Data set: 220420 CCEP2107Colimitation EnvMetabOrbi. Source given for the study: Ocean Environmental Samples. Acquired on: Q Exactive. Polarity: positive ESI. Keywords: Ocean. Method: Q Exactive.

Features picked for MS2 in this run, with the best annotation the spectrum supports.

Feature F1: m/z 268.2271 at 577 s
81.0701 88 C6H9+
83.0858 25 C6H11+
93.0699 25 C7H9+
95.0857 100 C7H11+
109.1014 70 C8H13+
121.1014 33 C9H13+
123.1169 33 C9H15+
135.1171 32 C10H15+
251.2009 70 C16H27O2+ loss of NH3
268.2288 26 precursor
Annotation: Ion formula C16H30NO2+; adduct and structure open.

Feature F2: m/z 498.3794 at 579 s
107.0856 22 C8H11+
123.1169 39 C9H15+
151.1119 15 C10H15O+
153.0912 61 C9H13O2+
169.1225 100 C10H17O2+
179.1067 12 C11H15O2+
195.1381 12 C12H19O2+
209.1538 21 C13H21O2+
228.1961 22 C13H26NO2+
253.1801 13 C15H25O3+
Annotation: Ion formula C28H52NO6+; adduct and structure open.

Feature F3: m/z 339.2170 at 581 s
83.0857 29 C6H11+
107.0857 27 C8H11+
187.1118 25
205.1225 100 C13H17O2+
233.1176 60
233.1532 22 C15H21O2+
251.1278 44 C14H19O4+ loss of C5H12O
261.1846 17 C17H25O2+ loss of C2H6O3
271.1693 18 C18H23O2+ loss of CH8O3
307.1903 27 C18H27O4+ loss of CH4O
Annotation: C19H31O5+; most likely C19H30O5 as [M+H]+. No structure assigned.

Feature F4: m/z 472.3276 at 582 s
97.1014 17 C7H13+
103.0755 15 C5H11O2+
125.0963 24 C8H13O+
171.1015 15 C9H15O3+
189.1123 25 C9H17O4+
210.1853 21 C13H24NO+
227.1279 48 C12H19O4+
228.1963 14 C13H26NO2+
245.1387 100 C12H21O5+
269.1058 12
Annotation: Best ion formula, uncertain: C25H46NO7+.

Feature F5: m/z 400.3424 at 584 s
81.0702 5 C6H9+
83.0857 4 C6H11+
95.0857 6 C7H11+
108.9471 8
113.0598 29 C6H9O2+
121.1013 5 C9H13+
136.9422 6
194.9840 23
281.2479 100 C18H33O2+
400.3426 35 precursor
Annotation: Ion formula C23H46NO4+; adduct and structure open.

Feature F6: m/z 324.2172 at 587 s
107.0856 77 C8H11+
135.0805 57 C9H11O+
159.1170 44 C12H15+
161.1326 47 C12H17+
187.1119 42
205.1225 100 C13H17O2+
207.1382 66 C13H19O2+
233.1174 68
243.1746 48 C17H23O+ loss of CH7NO3
271.1694 92 C18H23O2+ loss of 2 H2O + NH3
Annotation: C18H30NO4+; most likely C18H26O4 as [M+NH4]+. No structure assigned.

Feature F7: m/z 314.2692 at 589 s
81.0701 12 C6H9+
95.0856 30 C7H11+
109.1013 12 C8H13+
161.1327 25 C12H17+
175.1484 21
179.1431 20
193.1588 18
197.1537 14 C12H21O2+
214.1804 100 C12H24NO2+
228.1962 74 C13H26NO2+ loss of C5H10O
Annotation: Ion formula C18H36NO3+; adduct and structure open.

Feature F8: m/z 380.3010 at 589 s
83.0494 15 C5H7O+
97.0650 21 C6H9O+
107.0857 18 C8H11+
115.0755 64 C6H11O2+
115.1120 51 C7H15O+
117.0911 21 C6H13O2+
167.1068 22 C10H15O2+
171.1380 21 C10H19O2+
173.1538 100 C10H21O2+
185.1174 25 C10H17O3+
Annotation: C19H42NO6+; most likely C19H38O6 as [M+NH4]+. No structure assigned.

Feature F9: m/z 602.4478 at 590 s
85.1014 17 C6H13+
87.0443 7 C4H7O2+
89.0598 100 C4H9O2+
133.0860 53
154.1229 18 C9H16NO+
171.1497 11
177.1122 14 C8H17O4+
210.1859 7 C13H24NO+
215.2009 7 C13H27O2+
585.4236 7
Annotation: Ion formula C29H64NO11+; adduct and structure open. Class: Organooxygen compounds.

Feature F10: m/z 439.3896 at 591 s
95.0857 3
196.1698 21 C12H22NO+
210.1854 100 C13H24NO+
213.1967 6 C12H25N2O+
224.2013 4
227.2121 25 C13H27N2O+
228.1961 4
238.2167 13 C15H28NO+
422.3638 11 C26H48NO3+ loss of NH3
439.3902 11 precursor
Annotation: Best ion formula, uncertain: C26H51N2O3+.

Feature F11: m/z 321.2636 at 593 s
85.1014 18 C6H13+
89.0598 100
107.0704 5 C4H11O3+
133.0860 35
151.0967 5 C6H15O4+
177.1124 6
195.1228 20 C8H19O5+
321.2643 8 precursor
Annotation: Ion formula C17H37O5+; adduct and structure open. Class: Organooxygen compounds.

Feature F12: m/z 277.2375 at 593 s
85.1014 21 C6H13+
89.0599 100
107.0703 4
133.0860 20
151.0967 34 C6H15O4+
Annotation: Ion formula C15H33O4+; adduct and structure open. Class: Organooxygen compounds.

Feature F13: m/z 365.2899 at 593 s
85.1014 17 C6H13+
89.0599 100 C4H9O2+
107.0856 6 C8H11+
133.0861 46
151.1119 35 C10H15O+
177.1128 6 C8H17O4+
195.1220 4 C8H19O5+
239.1490 15 C10H23O6+
301.2161 5
365.2866 5 precursor
Annotation: C19H41O6+; most likely C19H40O6 as [M+H]+. No structure assigned. Class: Organooxygen compounds.
Chance of each structure for C19H40O6 [M+H]+: 3,6,9,12,15-Pentaoxatetracosan-1-ol, CCCCCCCCCOCCOCCOCCOCCOCCO (0.44); CCCCCC(C)CCOCCOCCOCCOCCOCCO (0.06); CCCCCCC(C)COCCOCCOCCOCCOCCO (0.04); CC(C)CCCCCCOCCOCCOCCOCCOCCO (0.04); CCC(C)CCCCCOCCOCCOCCOCCOCCO (0.03); something else (0.39)

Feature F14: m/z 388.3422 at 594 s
88.0758 7 C4H10NO+
114.0915 12 C6H12NO+
132.1020 100 C6H14NO2+
150.1125 4
283.2635 81 C18H35O2+
388.3424 78 precursor
Annotation: Ion formula C22H46NO4+; adduct and structure open. Class: Fatty Acyls.

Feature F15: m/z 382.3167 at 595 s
85.1014 21 C6H13+
89.0599 100 C4H9O2+
95.0858 10 C7H11+
107.0856 9 C8H11+
133.0861 59
177.1128 10 C8H17O4+
226.1804 10
239.1492 35 C10H23O6+
281.2477 42 C18H33O2+
365.2904 38 C19H41O6+ loss of NH3
Annotation: C19H44NO6+; most likely C19H40O6 as [M+NH4]+. No structure assigned. Class: Organooxygen compounds.
Chance of each structure for C19H40O6 [M+NH4]+: 3,6,9,12,15-Pentaoxatetracosan-1-ol, CCCCCCCCCOCCOCCOCCOCCOCCO (0.17); something else (0.83)

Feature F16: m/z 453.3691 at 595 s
81.0701 2
95.0856 2
209.2014 3
210.1853 100 C13H24NO+
226.1803 20 C13H24NO2+
227.2119 12 C13H27N2O+
244.1909 4
417.3476 3
435.3582 3
453.3692 4 precursor
Annotation: Best ion formula, uncertain: C26H49N2O4+.

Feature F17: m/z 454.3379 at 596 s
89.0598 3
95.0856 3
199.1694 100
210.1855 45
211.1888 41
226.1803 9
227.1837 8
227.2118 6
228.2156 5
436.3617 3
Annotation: No confident match or formula.

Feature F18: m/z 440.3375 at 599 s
87.0443 45 C4H7O2+
89.0598 98
123.1169 40 C9H15+
131.0704 28 C6H11O3+
133.0861 47
157.0861 24 C8H13O3+
169.1224 100 C10H17O2+
173.1537 51 C10H21O2+
195.1382 29 C12H19O2+
228.1965 38 C13H26NO2+
Annotation: Best ion formula, uncertain: C25H46NO5+.

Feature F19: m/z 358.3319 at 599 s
95.0856 2
102.0915 100 C5H12NO+
120.1021 10 C5H14NO2+
200.1647 3
277.2166 2
283.2635 62 C18H35O2+ loss of C3H9NO
358.3319 69 precursor
Annotation: C21H44NO3+; most likely C21H43NO3 as [M+H]+. No structure assigned. Class: Fatty Acyls.

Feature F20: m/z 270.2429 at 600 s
81.0701 12 C6H9+
83.0857 6 C6H11+
95.0856 15 C7H11+
97.1013 9 C7H13+
107.0856 5 C8H11+
109.1013 9 C8H13+
121.1013 11 C9H13+
238.2168 30 C15H28NO+ loss of CH4O
253.2163 5 C16H29O2+ loss of NH3
270.2431 100 precursor
Annotation: C16H32NO2+; most likely C16H31NO2 as [M+H]+. No structure assigned.
Chance of each structure for C16H31NO2 [M+H]+: COC(=O)CCCCCCCC=CCCCCCN (in silico) (0.11); something else (0.89)
